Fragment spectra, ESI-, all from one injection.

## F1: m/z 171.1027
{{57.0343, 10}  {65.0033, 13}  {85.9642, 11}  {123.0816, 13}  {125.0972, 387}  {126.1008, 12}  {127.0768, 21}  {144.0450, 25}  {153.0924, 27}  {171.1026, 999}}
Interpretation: Composition C9H15O3-; not identified further. CE 27.5.

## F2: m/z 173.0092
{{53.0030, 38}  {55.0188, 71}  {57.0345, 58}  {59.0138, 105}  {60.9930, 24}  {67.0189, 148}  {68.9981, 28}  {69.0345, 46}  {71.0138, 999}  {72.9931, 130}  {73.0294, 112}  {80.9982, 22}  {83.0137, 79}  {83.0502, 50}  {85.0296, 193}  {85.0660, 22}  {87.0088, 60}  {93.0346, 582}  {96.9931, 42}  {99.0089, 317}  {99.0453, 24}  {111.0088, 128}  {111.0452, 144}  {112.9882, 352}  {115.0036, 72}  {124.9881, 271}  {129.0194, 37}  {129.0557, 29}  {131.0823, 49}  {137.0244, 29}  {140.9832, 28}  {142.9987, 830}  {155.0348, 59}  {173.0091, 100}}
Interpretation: [M-H]- of C6H6O6. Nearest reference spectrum Dehydroascorbic acid, C1(=O)C(=O)C(=O)OC1C(O)CO; the fit is partial, so an isomer is as likely. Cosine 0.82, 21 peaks. CE 27.5.

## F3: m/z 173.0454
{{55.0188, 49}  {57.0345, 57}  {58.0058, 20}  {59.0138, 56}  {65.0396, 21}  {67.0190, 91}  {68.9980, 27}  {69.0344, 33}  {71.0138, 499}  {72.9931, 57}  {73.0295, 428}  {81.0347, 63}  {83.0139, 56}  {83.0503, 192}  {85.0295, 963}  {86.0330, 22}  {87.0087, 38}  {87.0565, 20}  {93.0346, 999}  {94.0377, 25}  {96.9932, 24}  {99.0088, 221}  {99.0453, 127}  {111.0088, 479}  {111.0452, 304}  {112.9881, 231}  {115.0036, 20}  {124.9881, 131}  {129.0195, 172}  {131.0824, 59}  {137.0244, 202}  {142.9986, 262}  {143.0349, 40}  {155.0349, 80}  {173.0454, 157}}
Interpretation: Composition C7H9O5-; not identified further. CE 27.5.

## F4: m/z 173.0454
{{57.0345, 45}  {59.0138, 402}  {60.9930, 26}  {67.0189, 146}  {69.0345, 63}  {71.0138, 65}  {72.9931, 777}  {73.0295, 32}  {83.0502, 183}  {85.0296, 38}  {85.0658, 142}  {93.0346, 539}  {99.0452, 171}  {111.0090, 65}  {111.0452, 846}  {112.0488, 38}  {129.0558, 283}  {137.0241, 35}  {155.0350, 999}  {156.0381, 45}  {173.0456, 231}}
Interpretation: C7H9O5-; most likely C7H10O5 as [M-H]-. No structure assigned. CE 27.5.
Possible structures for C7H10O5 [M-H]- (probability): 3,4,5-trihydroxycyclohex-2-ene-1-carboxylic acid, O=C(O)C1C=C(O)C(O)C(O)C1, p=12%; O=C1CCC(CC(O)C(=O)O)O1 (in silico), p=9%; 2-(3-oxopropyl)butanedioic acid, O=CCCC(CC(=O)O)C(=O)O, p=5%; not listed, p=74%

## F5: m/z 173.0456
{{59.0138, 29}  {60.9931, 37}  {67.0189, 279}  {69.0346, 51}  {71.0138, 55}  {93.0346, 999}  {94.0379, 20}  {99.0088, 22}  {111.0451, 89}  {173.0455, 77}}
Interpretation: C7H10O5, [M-H]-: shikimic acid or an isomer (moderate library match). O=C(O)C1=CC(O)C(O)C(O)C1. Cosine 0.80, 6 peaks. CE 27.5.

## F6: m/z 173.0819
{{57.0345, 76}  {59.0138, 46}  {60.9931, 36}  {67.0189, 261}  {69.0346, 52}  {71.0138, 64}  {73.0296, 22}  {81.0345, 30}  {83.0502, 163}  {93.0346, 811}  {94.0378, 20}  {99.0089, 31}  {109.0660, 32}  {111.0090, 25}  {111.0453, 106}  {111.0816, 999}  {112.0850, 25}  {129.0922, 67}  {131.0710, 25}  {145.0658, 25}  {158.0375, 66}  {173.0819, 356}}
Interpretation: C8H13O4-; most likely C8H14O4 as [M-H]-. No structure assigned. CE 27.5.
Possible structures for C8H14O4 [M-H]- (probability): Suberic acid, O=C(O)CCCCCCC(=O)O, p=14%; not listed, p=86%

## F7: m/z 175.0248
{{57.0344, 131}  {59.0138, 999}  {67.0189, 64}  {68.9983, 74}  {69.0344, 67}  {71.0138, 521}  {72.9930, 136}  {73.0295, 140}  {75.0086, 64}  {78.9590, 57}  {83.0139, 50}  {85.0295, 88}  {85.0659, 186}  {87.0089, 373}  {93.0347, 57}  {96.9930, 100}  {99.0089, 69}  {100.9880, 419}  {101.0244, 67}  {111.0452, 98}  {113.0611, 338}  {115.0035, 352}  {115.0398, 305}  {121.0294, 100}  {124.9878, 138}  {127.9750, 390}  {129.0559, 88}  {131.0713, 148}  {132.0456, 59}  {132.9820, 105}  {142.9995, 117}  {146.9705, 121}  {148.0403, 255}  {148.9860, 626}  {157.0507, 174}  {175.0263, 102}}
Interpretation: Composition C6H7O6-; not identified further. CE 27.5.

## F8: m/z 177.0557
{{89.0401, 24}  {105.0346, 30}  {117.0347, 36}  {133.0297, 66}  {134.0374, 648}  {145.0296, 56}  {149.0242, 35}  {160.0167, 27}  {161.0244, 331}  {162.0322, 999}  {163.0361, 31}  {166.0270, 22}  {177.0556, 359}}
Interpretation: C10H9O3-; most likely C10H10O3 as [M-H]-. No structure assigned. CE 27.5.
Possible structures for C10H10O3 [M-H]- (probability): Coniferyl aldehyde, COc1cc(C=CC=O)ccc1O, p=24%; 6-hydroxy-5-methoxy-2,3-dihydroinden-1-one, COc1cc2c(cc1O)C(=O)CC2, p=5%; 3-(3-hydroxy-4-methoxyphenyl)prop-2-enal, COc1ccc(C=CC=O)cc1O, p=3%; 7-hydroxy-5-methoxy-2,3-dihydroinden-1-one, COc1cc(O)c2c(c1)CCC2=O, p=3%; not listed, p=65%

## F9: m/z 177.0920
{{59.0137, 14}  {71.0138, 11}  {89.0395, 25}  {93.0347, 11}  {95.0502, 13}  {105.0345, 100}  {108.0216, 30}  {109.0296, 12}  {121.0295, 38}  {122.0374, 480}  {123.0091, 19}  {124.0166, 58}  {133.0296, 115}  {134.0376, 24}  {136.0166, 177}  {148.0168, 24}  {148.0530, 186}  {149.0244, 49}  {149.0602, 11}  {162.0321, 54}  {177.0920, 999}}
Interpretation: Composition C11H13O2-; not identified further. CE 27.5.

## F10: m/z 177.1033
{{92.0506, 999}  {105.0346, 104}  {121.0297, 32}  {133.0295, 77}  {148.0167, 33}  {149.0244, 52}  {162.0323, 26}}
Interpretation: C10H13N2O-; most likely C10H14N2O as [M-H]-. No structure assigned. CE 27.5.

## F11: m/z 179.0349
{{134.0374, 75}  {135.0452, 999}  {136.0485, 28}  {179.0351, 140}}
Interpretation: Composition C9H7O4-; not identified further. CE 27.5.

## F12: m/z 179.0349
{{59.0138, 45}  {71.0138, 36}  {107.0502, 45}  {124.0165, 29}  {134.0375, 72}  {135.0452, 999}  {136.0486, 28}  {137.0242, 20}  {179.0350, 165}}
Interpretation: Composition C9H7O4-; not identified further. Likely class: Cinnamic acids and derivatives. CE 27.5.

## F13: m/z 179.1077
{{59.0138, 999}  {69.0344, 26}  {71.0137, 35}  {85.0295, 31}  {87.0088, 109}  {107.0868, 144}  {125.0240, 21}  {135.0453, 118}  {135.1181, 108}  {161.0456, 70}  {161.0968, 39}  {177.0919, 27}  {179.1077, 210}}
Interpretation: Composition C11H15O2-; not identified further. CE 27.5.

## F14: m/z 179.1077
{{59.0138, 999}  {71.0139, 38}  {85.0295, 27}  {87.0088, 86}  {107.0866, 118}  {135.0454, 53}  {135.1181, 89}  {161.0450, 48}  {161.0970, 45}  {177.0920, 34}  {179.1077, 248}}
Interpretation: Composition C11H15O2-; not identified further. CE 27.5.

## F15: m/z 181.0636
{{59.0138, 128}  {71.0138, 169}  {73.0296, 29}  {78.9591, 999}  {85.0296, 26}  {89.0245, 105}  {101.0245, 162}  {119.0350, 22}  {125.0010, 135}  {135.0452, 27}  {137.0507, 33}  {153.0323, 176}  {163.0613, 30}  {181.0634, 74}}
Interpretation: C6H14O4P-; most likely C6H15O4P as [M-H]-. No structure assigned. CE 27.5.
Possible structures for C6H15O4P [M-H]- (probability): Diisopropylphosphate, CC(C)OP(=O)(O)OC(C)C, p=41%; dipropyl hydrogen phosphate, CCCOP(=O)(O)OCCC, p=10%; not listed, p=49%

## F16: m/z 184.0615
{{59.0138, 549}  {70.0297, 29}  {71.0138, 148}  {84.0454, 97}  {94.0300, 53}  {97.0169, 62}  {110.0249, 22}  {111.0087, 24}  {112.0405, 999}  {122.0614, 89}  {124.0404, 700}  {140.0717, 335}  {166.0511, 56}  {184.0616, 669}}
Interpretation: Composition C8H10NO4-; not identified further. CE 27.5.

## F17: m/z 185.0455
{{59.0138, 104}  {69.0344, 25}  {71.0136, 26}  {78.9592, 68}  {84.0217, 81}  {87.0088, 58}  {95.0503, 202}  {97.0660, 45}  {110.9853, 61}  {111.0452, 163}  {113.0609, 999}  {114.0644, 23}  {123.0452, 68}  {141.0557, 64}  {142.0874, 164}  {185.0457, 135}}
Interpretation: C8H9O5-; most likely C8H10O5 as [M-H]-. No structure assigned. CE 27.5.

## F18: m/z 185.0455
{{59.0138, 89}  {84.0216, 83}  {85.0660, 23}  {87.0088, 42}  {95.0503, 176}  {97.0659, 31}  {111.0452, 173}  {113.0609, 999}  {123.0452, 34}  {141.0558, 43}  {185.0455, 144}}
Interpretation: C8H9O5-; most likely C8H10O5 as [M-H]-. No structure assigned. CE 27.5.

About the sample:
Study organism: Adiantum capillus-veneris
MS platform: Q Exactive
Title: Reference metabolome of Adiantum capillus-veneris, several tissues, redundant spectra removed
